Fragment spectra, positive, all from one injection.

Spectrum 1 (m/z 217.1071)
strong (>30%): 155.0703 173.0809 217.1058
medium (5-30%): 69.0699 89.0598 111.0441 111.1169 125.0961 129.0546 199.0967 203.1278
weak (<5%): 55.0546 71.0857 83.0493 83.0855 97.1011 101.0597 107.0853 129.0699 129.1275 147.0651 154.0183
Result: Tentative composition C10H17O5+. tR 1270 s.
Assigned peaks: 217.1058 C10H17O5+ precursor | 199.0967 C10H15O4+ (loss of H2O) | 173.0809 C8H13O4+ (loss of C2H4O) | 155.0703 C8H11O3+ (loss of C2H6O2) | 147.0651 C6H11O4+ (loss of C4H6O) | 129.1275 C8H17O+ (loss of C2O4) | 129.0546 C6H9O3+ (loss of C4H8O2) | 125.0961 C8H13O+ (loss of C2H4O4) | 111.1169 C8H15+ (loss of C2H2O5) | 111.0441 C6H7O2+ (loss of C4H10O3) | 101.0597 C5H9O2+ (loss of C5H8O3) | 97.1011 C7H13+ (loss of C3H4O5) | 89.0598 C4H9O2+ (loss of C6H8O3) | 83.0855 C6H11+ (loss of C4H6O5) | 83.0493 C5H7O+ (loss of C5H10O4) | 69.0699 C5H9+ (loss of C5H8O5)

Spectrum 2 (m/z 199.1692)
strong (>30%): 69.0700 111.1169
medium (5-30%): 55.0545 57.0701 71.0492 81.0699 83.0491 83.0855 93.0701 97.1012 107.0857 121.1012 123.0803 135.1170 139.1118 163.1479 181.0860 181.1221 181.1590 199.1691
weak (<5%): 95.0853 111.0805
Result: Composition C12H23O2+; not identified further. tR 1271 s.
Assigned peaks: 199.1691 C12H23O2+ precursor | 181.1590 C12H21O+ (loss of H2O) | 163.1479 C12H19+ (loss of 2 H2O) | 139.1118 C9H15O+ (loss of C3H8O) | 135.1170 C10H15+ (loss of C2H8O2) | 121.1012 C9H13+ (loss of C3H10O2) | 111.1169 C8H15+ (loss of C4H8O2) | 111.0805 C7H11O+ (loss of C5H12O) | 107.0857 C8H11+ (loss of C4H12O2) | 97.1012 C7H13+ (loss of C5H10O2) | 93.0701 C7H9+ (loss of C5H14O2) | 83.0855 C6H11+ (loss of C6H12O2) | 83.0491 C5H7O+ (loss of C7H16O) | 81.0699 C6H9+ (loss of C6H14O2) | 71.0492 C4H7O+ (loss of C8H16O) | 69.0700 C5H9+ (loss of C7H14O2) | 57.0701 C4H9+ (loss of C8H14O2) | 55.0545 C4H7+ (loss of C8H16O2)

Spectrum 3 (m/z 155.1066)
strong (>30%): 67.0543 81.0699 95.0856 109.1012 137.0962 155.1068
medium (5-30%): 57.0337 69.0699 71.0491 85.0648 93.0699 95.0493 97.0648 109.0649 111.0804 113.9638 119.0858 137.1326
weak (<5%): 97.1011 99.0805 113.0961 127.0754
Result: Composition C9H15O2+; not identified further. tR 1272 s.
Assigned peaks: 155.1068 C9H15O2+ precursor | 137.0962 C9H13O+ (loss of H2O) | 127.0754 C7H11O2+ (loss of C2H4) | 119.0858 C9H11+ (loss of 2 H2O) | 113.0961 C7H13O+ (loss of C2H2O) | 111.0804 C7H11O+ (loss of C2H4O) | 109.1012 C8H13+ (loss of CH2O2) | 109.0649 C7H9O+ (loss of C2H6O) | 99.0805 C6H11O+ (loss of C3H4O) | 97.1011 C7H13+ (loss of C2H2O2) | 97.0648 C6H9O+ (loss of C3H6O) | 95.0856 C7H11+ (loss of C2H4O2) | 95.0493 C6H7O+ (loss of C3H8O) | 93.0699 C7H9+ (loss of C2H6O2) | 85.0648 C5H9O+ (loss of C4H6O) | 81.0699 C6H9+ (loss of C3H6O2) | 71.0491 C4H7O+ (loss of C5H8O) | 69.0699 C5H9+ (loss of C4H6O2) | 67.0543 C5H7+ (loss of C4H8O2) | 57.0337 C3H5O+ (loss of C6H10O)

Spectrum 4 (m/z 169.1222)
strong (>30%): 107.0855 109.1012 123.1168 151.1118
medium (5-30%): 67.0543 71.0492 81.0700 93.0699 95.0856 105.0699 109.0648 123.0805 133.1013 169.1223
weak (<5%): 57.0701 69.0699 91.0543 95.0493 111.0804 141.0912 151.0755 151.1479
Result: C10H17O2+; most likely C10H16O2 as [M+H]+. No structure assigned. tR 1278 s.
Assigned peaks: 169.1223 C10H17O2+ precursor | 151.1118 C10H15O+ (loss of H2O) | 133.1013 C10H13+ (loss of 2 H2O) | 123.1168 C9H15+ (loss of CH2O2) | 123.0805 C8H11O+ (loss of C2H6O) | 111.0804 C7H11O+ (loss of C3H6O) | 109.1012 C8H13+ (loss of C2H4O2) | 109.0648 C7H9O+ (loss of C3H8O) | 107.0855 C8H11+ (loss of C2H6O2) | 105.0699 C8H9+ (loss of C2H8O2) | 95.0856 C7H11+ (loss of C3H6O2) | 93.0699 C7H9+ (loss of C3H8O2) | 81.0700 C6H9+ (loss of C4H8O2) | 71.0492 C4H7O+ (loss of C6H10O) | 67.0543 C5H7+ (loss of C5H10O2)

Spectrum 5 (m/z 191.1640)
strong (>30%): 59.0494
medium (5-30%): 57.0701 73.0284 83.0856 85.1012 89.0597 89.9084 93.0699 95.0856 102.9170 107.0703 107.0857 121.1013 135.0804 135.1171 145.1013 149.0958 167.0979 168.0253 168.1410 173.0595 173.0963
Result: C10H23O3+; most likely C10H22O3 as [M+H]+. No structure assigned. tR 1280 s.
Assigned peaks: 121.1013 C9H13+ (loss of CH10O3) | 107.0857 C8H11+ (loss of C2H12O3) | 107.0703 C4H11O3+ (loss of C6H12) | 95.0856 C7H11+ (loss of C3H12O3) | 93.0699 C7H9+ (loss of C3H14O3) | 89.0597 C4H9O2+ (loss of C6H14O) | 85.1012 C6H13+ (loss of C4H10O3) | 83.0856 C6H11+ (loss of C4H12O3) | 73.0284 C3H5O2+ (loss of C7H18O) | 59.0494 C3H7O+ (loss of C7H16O2) | 57.0701 C4H9+ (loss of C6H14O3)

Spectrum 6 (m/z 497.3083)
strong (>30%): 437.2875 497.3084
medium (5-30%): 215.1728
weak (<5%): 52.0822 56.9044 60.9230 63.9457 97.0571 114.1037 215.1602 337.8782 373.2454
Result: No confident match or formula. tR 1285 s.

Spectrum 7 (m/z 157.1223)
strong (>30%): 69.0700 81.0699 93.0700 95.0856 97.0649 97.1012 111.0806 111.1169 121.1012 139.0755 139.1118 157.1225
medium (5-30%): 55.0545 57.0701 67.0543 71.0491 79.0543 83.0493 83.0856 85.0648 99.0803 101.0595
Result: C9H17O2+; most likely C9H16O2 as [M+H]+. No structure assigned. tR 1287 s.
Candidates for C9H16O2 [M+H]+, with the chance of each: Hept-trans-2-en-1-yl acetate, CCCCC=CCOC(C)=O, p=3% | hex-2-en-1-yl propanoate, CCCC=CCOC(=O)CC, p=3% | Delta-nonalactone, CCCCC1CCCC(=O)O1, p=3% | Allyl hexanoate, C=CCOC(=O)CCCCC, p=3% | not listed, p=88%
Assigned peaks: 157.1225 C9H17O2+ precursor | 139.1118 C9H15O+ (loss of H2O) | 121.1012 C9H13+ (loss of 2 H2O) | 111.1169 C8H15+ (loss of CH2O2) | 111.0806 C7H11O+ (loss of C2H6O) | 101.0595 C5H9O2+ (loss of C4H8) | 99.0803 C6H11O+ (loss of C3H6O) | 97.1012 C7H13+ (loss of C2H4O2) | 97.0649 C6H9O+ (loss of C3H8O) | 95.0856 C7H11+ (loss of C2H6O2) | 93.0700 C7H9+ (loss of C2H8O2) | 85.0648 C5H9O+ (loss of C4H8O) | 83.0856 C6H11+ (loss of C3H6O2) | 83.0493 C5H7O+ (loss of C4H10O) | 81.0699 C6H9+ (loss of C3H8O2) | 79.0543 C6H7+ (loss of C3H10O2) | 71.0491 C4H7O+ (loss of C5H10O) | 69.0700 C5H9+ (loss of C4H8O2) | 67.0543 C5H7+ (loss of C4H10O2) | 57.0701 C4H9+ (loss of C5H8O2) | 55.0545 C4H7+ (loss of C5H10O2)

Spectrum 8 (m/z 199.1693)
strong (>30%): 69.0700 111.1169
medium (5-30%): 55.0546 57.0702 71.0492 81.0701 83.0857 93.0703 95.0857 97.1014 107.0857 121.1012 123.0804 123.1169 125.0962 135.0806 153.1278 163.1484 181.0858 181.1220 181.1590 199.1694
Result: Composition C12H23O2+; not identified further. tR 1292 s.
Assigned peaks: 199.1694 C12H23O2+ precursor | 181.1590 C12H21O+ (loss of H2O) | 163.1484 C12H19+ (loss of 2 H2O) | 153.1278 C10H17O+ (loss of C2H6O) | 125.0962 C8H13O+ (loss of C4H10O) | 123.1169 C9H15+ (loss of C3H8O2) | 121.1012 C9H13+ (loss of C3H10O2) | 111.1169 C8H15+ (loss of C4H8O2) | 107.0857 C8H11+ (loss of C4H12O2) | 97.1014 C7H13+ (loss of C5H10O2) | 95.0857 C7H11+ (loss of C5H12O2) | 93.0703 C7H9+ (loss of C5H14O2) | 83.0857 C6H11+ (loss of C6H12O2) | 81.0701 C6H9+ (loss of C6H14O2) | 71.0492 C4H7O+ (loss of C8H16O) | 69.0700 C5H9+ (loss of C7H14O2) | 57.0702 C4H9+ (loss of C8H14O2) | 55.0546 C4H7+ (loss of C8H16O2)

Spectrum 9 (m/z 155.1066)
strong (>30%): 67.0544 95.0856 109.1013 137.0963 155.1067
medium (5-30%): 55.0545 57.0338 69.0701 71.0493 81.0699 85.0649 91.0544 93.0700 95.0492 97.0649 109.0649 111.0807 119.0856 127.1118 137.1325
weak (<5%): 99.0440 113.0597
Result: C9H15O2+; most likely C9H14O2 as [M+H]+. No structure assigned. tR 1293 s.
Candidates for C9H14O2 [M+H]+, with the chance of each: 5-pent-1-enyloxolan-2-one, CCCC=CC1CCC(=O)O1, p=18% | not listed, p=82%
Assigned peaks: 155.1067 C9H15O2+ precursor | 137.0963 C9H13O+ (loss of H2O) | 127.1118 C8H15O+ (loss of CO) | 119.0856 C9H11+ (loss of 2 H2O) | 111.0807 C7H11O+ (loss of C2H4O) | 109.1013 C8H13+ (loss of CH2O2) | 109.0649 C7H9O+ (loss of C2H6O) | 99.0440 C5H7O2+ (loss of C4H8) | 97.0649 C6H9O+ (loss of C3H6O) | 95.0856 C7H11+ (loss of C2H4O2) | 95.0492 C6H7O+ (loss of C3H8O) | 93.0700 C7H9+ (loss of C2H6O2) | 91.0544 C7H7+ (loss of C2H8O2) | 85.0649 C5H9O+ (loss of C4H6O) | 81.0699 C6H9+ (loss of C3H6O2) | 71.0493 C4H7O+ (loss of C5H8O) | 69.0701 C5H9+ (loss of C4H6O2) | 67.0544 C5H7+ (loss of C4H8O2) | 57.0338 C3H5O+ (loss of C6H10O) | 55.0545 C4H7+ (loss of C5H8O2)

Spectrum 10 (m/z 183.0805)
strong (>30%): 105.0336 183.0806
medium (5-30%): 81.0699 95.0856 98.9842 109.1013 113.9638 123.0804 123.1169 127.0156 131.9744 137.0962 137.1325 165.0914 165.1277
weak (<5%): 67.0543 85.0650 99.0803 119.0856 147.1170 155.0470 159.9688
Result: C13H11O+; most likely C13H10O as [M+H]+. No structure assigned. tR 1297 s.
Candidates for C13H10O [M+H]+, with the chance of each: Benzophenone, O=C(c1ccccc1)c1ccccc1, p=36% | not listed, p=64%
Assigned peaks: 183.0806 C13H11O+ precursor | 105.0336 C7H5O+ (loss of C6H6)

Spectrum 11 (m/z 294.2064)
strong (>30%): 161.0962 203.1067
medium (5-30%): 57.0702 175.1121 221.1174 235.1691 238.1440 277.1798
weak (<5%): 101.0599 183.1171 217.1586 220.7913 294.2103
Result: Composition C17H28NO3+; not identified further. tR 1299 s.
Assigned peaks: 277.1798 C17H25O3+ (loss of NH3) | 238.1440 C13H20NO3+ (loss of C4H8) | 235.1691 C15H23O2+ (loss of C2H5NO) | 221.1174 C13H17O3+ (loss of C4H11N) | 175.1121 C12H15O+ (loss of C5H13NO2) | 161.0962 C11H13O+ (loss of C6H15NO2) | 57.0702 C4H9+

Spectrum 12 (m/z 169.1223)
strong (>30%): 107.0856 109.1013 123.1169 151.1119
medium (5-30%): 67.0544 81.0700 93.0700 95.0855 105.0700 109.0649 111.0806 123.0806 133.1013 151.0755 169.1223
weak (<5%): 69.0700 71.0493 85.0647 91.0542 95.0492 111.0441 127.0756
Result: C10H17O2+; most likely C10H16O2 as [M+H]+. No structure assigned. tR 1300 s.
Assigned peaks: 169.1223 C10H17O2+ precursor | 151.1119 C10H15O+ (loss of H2O) | 133.1013 C10H13+ (loss of 2 H2O) | 123.1169 C9H15+ (loss of CH2O2) | 123.0806 C8H11O+ (loss of C2H6O) | 111.0806 C7H11O+ (loss of C3H6O) | 109.1013 C8H13+ (loss of C2H4O2) | 109.0649 C7H9O+ (loss of C3H8O) | 107.0856 C8H11+ (loss of C2H6O2) | 105.0700 C8H9+ (loss of C2H8O2) | 95.0855 C7H11+ (loss of C3H6O2) | 93.0700 C7H9+ (loss of C3H8O2) | 81.0700 C6H9+ (loss of C4H8O2) | 67.0544 C5H7+ (loss of C5H10O2)

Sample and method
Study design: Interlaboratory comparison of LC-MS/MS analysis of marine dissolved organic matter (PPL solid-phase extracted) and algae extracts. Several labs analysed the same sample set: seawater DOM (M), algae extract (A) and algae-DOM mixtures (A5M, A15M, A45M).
Run details: run type: blank; method: laboratory 24
Title: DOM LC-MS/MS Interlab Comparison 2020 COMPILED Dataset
